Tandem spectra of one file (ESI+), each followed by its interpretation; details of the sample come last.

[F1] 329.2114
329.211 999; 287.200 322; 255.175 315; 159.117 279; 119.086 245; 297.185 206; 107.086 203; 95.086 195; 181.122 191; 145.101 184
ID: Composition C21H29O3+; not identified further. Confidence 1.00. Observed at 616 s.
Fragment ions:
  95.086 = C7H11+
  107.086 = C8H11+
  119.086 = C9H11+
  145.101 = C11H13+
  159.117 = C12H15+
  181.122 = C11H17O2+
  255.175 = C18H23O+ (C3H6O2 lost)
  287.200 = C19H27O2+ (C2H2O lost)
  297.185 = C20H25O2+ (CH4O lost)
  329.211 = C21H29O3+ precursor

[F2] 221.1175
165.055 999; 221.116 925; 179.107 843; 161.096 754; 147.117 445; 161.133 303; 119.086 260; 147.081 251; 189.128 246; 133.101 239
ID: Composition C13H17O3+; not identified further. Confidence 1.00. Observed at 617 s.
Fragment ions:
  119.086 = C9H11+
  133.101 = C10H13+ (C3H4O3 lost)
  147.081 = C10H11O+ (C3H6O2 lost)
  147.117 = C11H15+ (C2H2O3 lost)
  161.096 = C11H13O+ (C2H4O2 lost)
  165.055 = C9H9O3+ (C4H8 lost)
  179.107 = C11H15O2+ (C2H2O lost)
  221.116 = C13H17O3+ precursor

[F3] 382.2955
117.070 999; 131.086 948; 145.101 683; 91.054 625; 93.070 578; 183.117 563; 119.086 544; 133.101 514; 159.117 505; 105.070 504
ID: Composition C22H40NO4+; not identified further. Confidence 0.98. Observed at 618 s.
Fragment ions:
  91.054 = C7H7+
  93.070 = C7H9+
  105.070 = C8H9+
  117.070 = C9H9+
  119.086 = C9H11+
  131.086 = C10H11+
  133.101 = C10H13+
  145.101 = C11H13+
  159.117 = C12H15+
  183.117 = C14H15+

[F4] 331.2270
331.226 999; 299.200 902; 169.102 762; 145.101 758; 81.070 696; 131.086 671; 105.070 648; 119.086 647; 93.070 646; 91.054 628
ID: Composition C21H31O3+; not identified further. Confidence 1.00. Observed at 623 s.
Fragment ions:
  81.070 = C6H9+
  91.054 = C7H7+
  93.070 = C7H9+
  105.070 = C8H9+
  119.086 = C9H11+
  131.086 = C10H11+
  145.101 = C11H13+
  169.102 = C13H13+
  299.200 = C20H27O2+ (CH4O lost)
  331.226 = C21H31O3+ precursor

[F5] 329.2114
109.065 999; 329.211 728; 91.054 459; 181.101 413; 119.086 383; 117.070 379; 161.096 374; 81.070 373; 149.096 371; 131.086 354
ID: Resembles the [M+H]+ spectrum of Gestodene (C#CC1(O)C=CC2C3CCC4=CC(=O)CCC4C3CCC21CC, m/z 311.2006); the precursor differs by +H2O. That gives C21H29O3+. Treat the relationship as a lead only. Observed at 624 s.
Fragment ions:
  81.070 = C6H9+
  91.054 = C7H7+
  109.065 = C7H9O+
  117.070 = C9H9+
  119.086 = C9H11+
  131.086 = C10H11+
  149.096 = C10H13O+
  161.096 = C11H13O+
  181.101 = C14H13+
  329.211 = C21H29O3+ precursor

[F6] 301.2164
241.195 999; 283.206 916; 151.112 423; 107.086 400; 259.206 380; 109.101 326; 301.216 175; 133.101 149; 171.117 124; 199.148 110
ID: Composition C20H29O2+; not identified further. Confidence 1.00. Observed at 625 s.
Fragment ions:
  107.086 = C8H11+
  109.101 = C8H13+
  133.101 = C10H13+
  151.112 = C10H15O+
  171.117 = C13H15+
  199.148 = C15H19+
  241.195 = C18H25+ (C2H4O2 lost)
  259.206 = C18H27O+ (C2H2O lost)
  283.206 = C20H27O+ (H2O lost)
  301.216 = C20H29O2+ precursor

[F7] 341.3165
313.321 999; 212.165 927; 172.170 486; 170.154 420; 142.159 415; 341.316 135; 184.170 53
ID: Composition C20H41N2O2+; not identified further. Confidence 1.00. Observed at 626 s.
Fragment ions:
  142.159 = C9H20N+
  170.154 = C10H20NO+
  172.170 = C10H22NO+
  184.170 = C11H22NO+
  212.165 = C12H22NO2+
  313.321 = C19H41N2O+ (CO lost)
  341.316 = C20H41N2O2+ precursor

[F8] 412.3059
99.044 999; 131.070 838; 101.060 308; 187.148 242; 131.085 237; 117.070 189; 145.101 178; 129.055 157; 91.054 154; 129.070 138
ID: Composition C23H42NO5+; not identified further. Confidence 0.99. Observed at 626 s.
Fragment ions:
  91.054 = C7H7+
  99.044 = C5H7O2+
  101.060 = C5H9O2+
  117.070 = C9H9+
  129.055 = C6H9O3+
  129.070 = C10H9+
  131.070 = C6H11O3+
  131.085 = C10H11+
  145.101 = C11H13+
  187.148 = C14H19+

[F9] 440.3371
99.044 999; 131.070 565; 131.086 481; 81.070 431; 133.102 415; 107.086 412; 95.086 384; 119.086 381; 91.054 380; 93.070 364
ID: Ion C25H46NO5+, likely [M+NH4]+ of C25H42O5; structure open. Confidence 0.87. Observed at 627 s.
Fragment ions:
  81.070 = C6H9+
  91.054 = C7H7+
  93.070 = C7H9+
  95.086 = C7H11+
  99.044 = C5H7O2+
  107.086 = C8H11+
  119.086 = C9H11+
  131.070 = C6H11O3+
  131.086 = C10H11+
  133.102 = C10H13+

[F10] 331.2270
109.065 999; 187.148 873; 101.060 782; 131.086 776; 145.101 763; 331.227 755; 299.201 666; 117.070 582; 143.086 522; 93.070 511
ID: Level 3: related to the [M+H]+ ion of nandrolone, CC12CCC3C4=C(CCC3C1CCC2O)CC(=O)CC4, with +C3H4O (+56.0262 Da). So [M+H]+ of C21H30O3. Treat the relationship as a lead only. Observed at 629 s.
Fragment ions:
  93.070 = C7H9+
  109.065 = C7H9O+
  117.070 = C9H9+
  131.086 = C10H11+
  143.086 = C11H11+
  145.101 = C11H13+
  187.148 = C14H19+
  331.227 = C21H31O3+ precursor

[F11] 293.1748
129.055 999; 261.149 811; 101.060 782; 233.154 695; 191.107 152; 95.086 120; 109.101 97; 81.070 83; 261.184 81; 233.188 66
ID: Ion C17H25O4+, likely [M+H]+ of C17H24O4; structure open. Confidence 0.97. Observed at 632 s.
Candidates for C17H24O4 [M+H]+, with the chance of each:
  COC(=O)CCCC(=O)c1cc(C(C)C)c(OC)cc1C (0.11)
  methyl 5-(4-ethoxy-2,3,6-trimethylphenyl)-5-oxopentanoate, CCOc1cc(C)c(C(=O)CCCC(=O)OC)c(C)c1C (0.06)
  other (0.83)
Fragment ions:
  81.070 = C6H9+
  95.086 = C7H11+
  101.060 = C5H9O2+
  109.101 = C8H13+
  129.055 = C6H9O3+
  191.107 = C12H15O2+
  233.154 = C15H21O2+ (C2H4O2 lost)
  261.149 = C16H21O3+ (CH4O lost)

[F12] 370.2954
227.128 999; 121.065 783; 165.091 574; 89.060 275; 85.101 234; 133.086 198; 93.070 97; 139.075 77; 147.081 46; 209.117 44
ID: Ion C21H40NO4+, likely [M+NH4]+ of C21H36O4; structure open. Likely class: Phenol ethers. Confidence 0.99. Observed at 636 s.
Candidates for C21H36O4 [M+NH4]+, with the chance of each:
  CCCCCCC(C)(C)c1ccc(OCCOCCOCCO)cc1 (0.29)
  other (0.71)
Fragment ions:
  85.101 = C6H13+
  93.070 = C7H9+
  121.065 = C8H9O+
  139.075 = C8H11O2+
  147.081 = C10H11O+
  165.091 = C10H13O2+
  227.128 = C12H19O4+

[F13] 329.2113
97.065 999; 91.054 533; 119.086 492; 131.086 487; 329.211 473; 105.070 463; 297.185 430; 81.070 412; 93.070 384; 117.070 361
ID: Composition C21H29O3+; not identified further. Confidence 1.00. Observed at 636 s.
Fragment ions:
  81.070 = C6H9+
  91.054 = C7H7+
  93.070 = C7H9+
  97.065 = C6H9O+
  105.070 = C8H9+
  117.070 = C9H9+
  119.086 = C9H11+
  131.086 = C10H11+
  297.185 = C20H25O2+ (CH4O lost)
  329.211 = C21H29O3+ precursor

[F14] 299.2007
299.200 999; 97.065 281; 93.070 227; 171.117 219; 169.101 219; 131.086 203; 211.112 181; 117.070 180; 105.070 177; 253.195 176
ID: Composition C20H27O2+; not identified further. Confidence 1.00. Observed at 640 s.
Fragment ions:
  93.070 = C7H9+
  97.065 = C6H9O+
  105.070 = C8H9+
  117.070 = C9H9+
  131.086 = C10H11+
  169.101 = C13H13+
  171.117 = C13H15+
  211.112 = C15H15O+ (C5H12O lost)
  253.195 = C19H25+ (CH2O2 lost)
  299.200 = C20H27O2+ precursor

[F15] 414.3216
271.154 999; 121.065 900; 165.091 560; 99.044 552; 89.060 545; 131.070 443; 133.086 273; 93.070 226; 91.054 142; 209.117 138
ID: Composition C23H44NO5+; not identified further. Confidence 1.00. Observed at 641 s.
Fragment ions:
  91.054 = C7H7+
  93.070 = C7H9+
  99.044 = C5H7O2+
  121.065 = C8H9O+
  131.070 = C6H11O3+
  165.091 = C10H13O2+
  209.117 = C12H17O3+
  271.154 = C14H23O5+

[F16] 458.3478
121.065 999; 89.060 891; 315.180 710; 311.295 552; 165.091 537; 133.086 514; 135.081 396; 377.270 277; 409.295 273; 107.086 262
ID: Composition C25H48NO6+; not identified further. Confidence 0.99. Observed at 641 s.
Fragment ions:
  107.086 = C8H11+
  121.065 = C8H9O+
  135.081 = C9H11O+
  165.091 = C10H13O2+
  311.295 = C20H39O2+
  315.180 = C16H27O6+
  409.295 = C24H41O5+ (CH7NO lost)

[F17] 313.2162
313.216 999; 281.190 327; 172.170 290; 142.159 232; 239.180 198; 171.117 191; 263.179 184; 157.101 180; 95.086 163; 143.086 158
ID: Composition C21H29O2+; not identified further. Confidence 1.00. Observed at 641 s.
Fragment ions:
  95.086 = C7H11+
  143.086 = C11H11+
  157.101 = C12H13+
  171.117 = C13H15+
  239.180 = C18H23+ (C3H6O2 lost)
  263.179 = C20H23+ (CH6O2 lost)
  281.190 = C20H25O+ (CH4O lost)
  313.216 = C21H29O2+ precursor

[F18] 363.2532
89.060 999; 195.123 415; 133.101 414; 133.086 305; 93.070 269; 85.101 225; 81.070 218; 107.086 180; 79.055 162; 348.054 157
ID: Ion C22H35O4+, likely [M+H]+ of C22H34O4; structure open. Confidence 0.95. Observed at 643 s.
Fragment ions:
  79.055 = C6H7+
  81.070 = C6H9+
  85.101 = C6H13+
  93.070 = C7H9+
  107.086 = C8H11+
  133.101 = C10H13+

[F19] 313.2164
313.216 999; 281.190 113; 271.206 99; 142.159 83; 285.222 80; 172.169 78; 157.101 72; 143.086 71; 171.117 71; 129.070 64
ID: Composition C21H29O2+; not identified further. Confidence 1.00. Observed at 647 s.
Fragment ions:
  129.070 = C10H9+
  143.086 = C11H11+
  157.101 = C12H13+
  171.117 = C13H15+
  271.206 = C19H27O+ (C2H2O lost)
  281.190 = C20H25O+ (CH4O lost)
  285.222 = C20H29O+ (CO lost)
  313.216 = C21H29O2+ precursor

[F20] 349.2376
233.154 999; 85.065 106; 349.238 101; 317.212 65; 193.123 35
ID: Composition C21H33O4+; not identified further. Confidence 0.99. Observed at 652 s.
Fragment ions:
  85.065 = C5H9O+
  233.154 = C15H21O2+
  317.212 = C20H29O3+ (CH4O lost)
  349.238 = C21H33O4+ precursor

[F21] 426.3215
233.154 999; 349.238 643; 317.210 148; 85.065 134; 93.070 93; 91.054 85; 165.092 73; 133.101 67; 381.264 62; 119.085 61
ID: Ion C24H44NO5+, likely [M+NH4]+ of C24H40O5; structure open. Confidence 0.78. Observed at 652 s.
Fragment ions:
  85.065 = C5H9O+
  91.054 = C7H7+
  93.070 = C7H9+
  119.085 = C9H11+
  133.101 = C10H13+
  165.092 = C10H13O2+
  233.154 = C15H21O2+
  349.238 = C21H33O4+ (C3H11NO lost)
  381.264 = C22H37O5+ (C2H7N lost)

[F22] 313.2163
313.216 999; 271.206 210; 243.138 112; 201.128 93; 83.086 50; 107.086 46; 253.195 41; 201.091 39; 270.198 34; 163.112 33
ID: Composition C21H29O2+; not identified further. Confidence 1.00. Observed at 653 s.
Fragment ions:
  83.086 = C6H11+
  107.086 = C8H11+
  163.112 = C11H15O+
  201.091 = C13H13O2+
  201.128 = C14H17O+
  243.138 = C16H19O2+ (C5H10 lost)
  253.195 = C19H25+ (C2H4O2 lost)
  270.198 = C19H26O+•
  271.206 = C19H27O+ (C2H2O lost)
  313.216 = C21H29O2+ precursor

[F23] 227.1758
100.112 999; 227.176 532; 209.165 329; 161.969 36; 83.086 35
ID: Composition C12H23N2O2+; not identified further. Confidence 1.00. Observed at 783 s.
Fragment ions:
  100.112 = C6H14N+
  209.165 = C12H21N2O+ (H2O lost)
  227.176 = C12H23N2O2+ precursor

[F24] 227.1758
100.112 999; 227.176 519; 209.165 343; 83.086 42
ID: Composition C12H23N2O2+; not identified further. Confidence 1.00. Observed at 788 s.
Fragment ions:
  83.086 = C6H11+
  100.112 = C6H14N+
  209.165 = C12H21N2O+ (H2O lost)
  227.176 = C12H23N2O2+ precursor

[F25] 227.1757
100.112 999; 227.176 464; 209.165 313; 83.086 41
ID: Composition C12H23N2O2+; not identified further. Confidence 1.00. Observed at 794 s.
Fragment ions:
  83.086 = C6H11+
  100.112 = C6H14N+
  209.165 = C12H21N2O+ (H2O lost)
  227.176 = C12H23N2O2+ precursor

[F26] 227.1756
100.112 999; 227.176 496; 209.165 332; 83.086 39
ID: Composition C12H23N2O2+; not identified further. Confidence 1.00. Observed at 799 s.
Fragment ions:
  100.112 = C6H14N+
  209.165 = C12H21N2O+ (H2O lost)
  227.176 = C12H23N2O2+ precursor

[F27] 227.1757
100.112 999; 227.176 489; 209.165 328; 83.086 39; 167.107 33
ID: Composition C12H23N2O2+; not identified further. Confidence 1.00. Observed at 805 s.
Fragment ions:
  100.112 = C6H14N+
  209.165 = C12H21N2O+ (H2O lost)
  227.176 = C12H23N2O2+ precursor

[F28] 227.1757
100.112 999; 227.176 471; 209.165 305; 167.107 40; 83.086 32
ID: Composition C12H23N2O2+; not identified further. Confidence 1.00. Observed at 810 s.
Fragment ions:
  100.112 = C6H14N+
  209.165 = C12H21N2O+ (H2O lost)
  227.176 = C12H23N2O2+ precursor

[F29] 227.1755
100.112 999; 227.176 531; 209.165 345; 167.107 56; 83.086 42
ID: Composition C12H23N2O2+; not identified further. Confidence 1.00. Observed at 815 s.
Fragment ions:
  83.086 = C6H11+
  100.112 = C6H14N+
  167.107 = C10H15O2+ (C2H8N2 lost)
  209.165 = C12H21N2O+ (H2O lost)
  227.176 = C12H23N2O2+ precursor

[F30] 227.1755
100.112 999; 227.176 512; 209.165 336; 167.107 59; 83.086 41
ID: Composition C12H23N2O2+; not identified further. Confidence 1.00. Observed at 821 s.
Fragment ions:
  83.086 = C6H11+
  100.112 = C6H14N+
  167.107 = C10H15O2+ (C2H8N2 lost)
  209.165 = C12H21N2O+ (H2O lost)
  227.176 = C12H23N2O2+ precursor

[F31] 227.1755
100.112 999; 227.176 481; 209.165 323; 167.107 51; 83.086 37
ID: Composition C12H23N2O2+; not identified further. Confidence 1.00. Observed at 826 s.
Fragment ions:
  100.112 = C6H14N+
  167.107 = C10H15O2+ (C2H8N2 lost)
  209.165 = C12H21N2O+ (H2O lost)
  227.176 = C12H23N2O2+ precursor

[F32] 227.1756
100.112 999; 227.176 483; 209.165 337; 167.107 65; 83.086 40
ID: Composition C12H23N2O2+; not identified further. Confidence 1.00. Observed at 831 s.
Fragment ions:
  83.086 = C6H11+
  100.112 = C6H14N+
  167.107 = C10H15O2+ (C2H8N2 lost)
  209.165 = C12H21N2O+ (H2O lost)
  227.176 = C12H23N2O2+ precursor

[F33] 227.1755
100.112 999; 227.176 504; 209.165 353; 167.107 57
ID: Composition C12H23N2O2+; not identified further. Confidence 1.00. Observed at 837 s.
Fragment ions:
  100.112 = C6H14N+
  167.107 = C10H15O2+ (C2H8N2 lost)
  209.165 = C12H21N2O+ (H2O lost)
  227.176 = C12H23N2O2+ precursor

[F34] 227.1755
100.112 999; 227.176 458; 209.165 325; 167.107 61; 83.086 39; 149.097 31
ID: Composition C12H23N2O2+; not identified further. Confidence 1.00. Observed at 842 s.
Fragment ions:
  100.112 = C6H14N+
  167.107 = C10H15O2+ (C2H8N2 lost)
  209.165 = C12H21N2O+ (H2O lost)
  227.176 = C12H23N2O2+ precursor

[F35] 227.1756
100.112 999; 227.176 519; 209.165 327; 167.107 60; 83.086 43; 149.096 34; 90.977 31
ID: Composition C12H23N2O2+; not identified further. Confidence 1.00. Observed at 847 s.
Fragment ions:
  83.086 = C6H11+
  100.112 = C6H14N+
  167.107 = C10H15O2+ (C2H8N2 lost)
  209.165 = C12H21N2O+ (H2O lost)
  227.176 = C12H23N2O2+ precursor

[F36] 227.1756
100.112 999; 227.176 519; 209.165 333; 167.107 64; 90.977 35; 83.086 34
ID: Composition C12H23N2O2+; not identified further. Confidence 1.00. Observed at 853 s.
Fragment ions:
  100.112 = C6H14N+
  167.107 = C10H15O2+ (C2H8N2 lost)
  209.165 = C12H21N2O+ (H2O lost)
  227.176 = C12H23N2O2+ precursor

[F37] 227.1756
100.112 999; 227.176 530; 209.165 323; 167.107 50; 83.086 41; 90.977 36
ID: Composition C12H23N2O2+; not identified further. Confidence 1.00. Observed at 858 s.
Fragment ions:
  83.086 = C6H11+
  100.112 = C6H14N+
  167.107 = C10H15O2+ (C2H8N2 lost)
  209.165 = C12H21N2O+ (H2O lost)
  227.176 = C12H23N2O2+ precursor

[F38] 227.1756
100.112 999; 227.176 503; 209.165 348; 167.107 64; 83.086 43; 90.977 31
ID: Composition C12H23N2O2+; not identified further. Confidence 1.00. Observed at 863 s.
Fragment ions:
  83.086 = C6H11+
  100.112 = C6H14N+
  167.107 = C10H15O2+ (C2H8N2 lost)
  209.165 = C12H21N2O+ (H2O lost)
  227.176 = C12H23N2O2+ precursor

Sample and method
Source given for the study: Ocean Environmental Samples
Acquired on: Q Exactive
Method: Q Exactive
Project: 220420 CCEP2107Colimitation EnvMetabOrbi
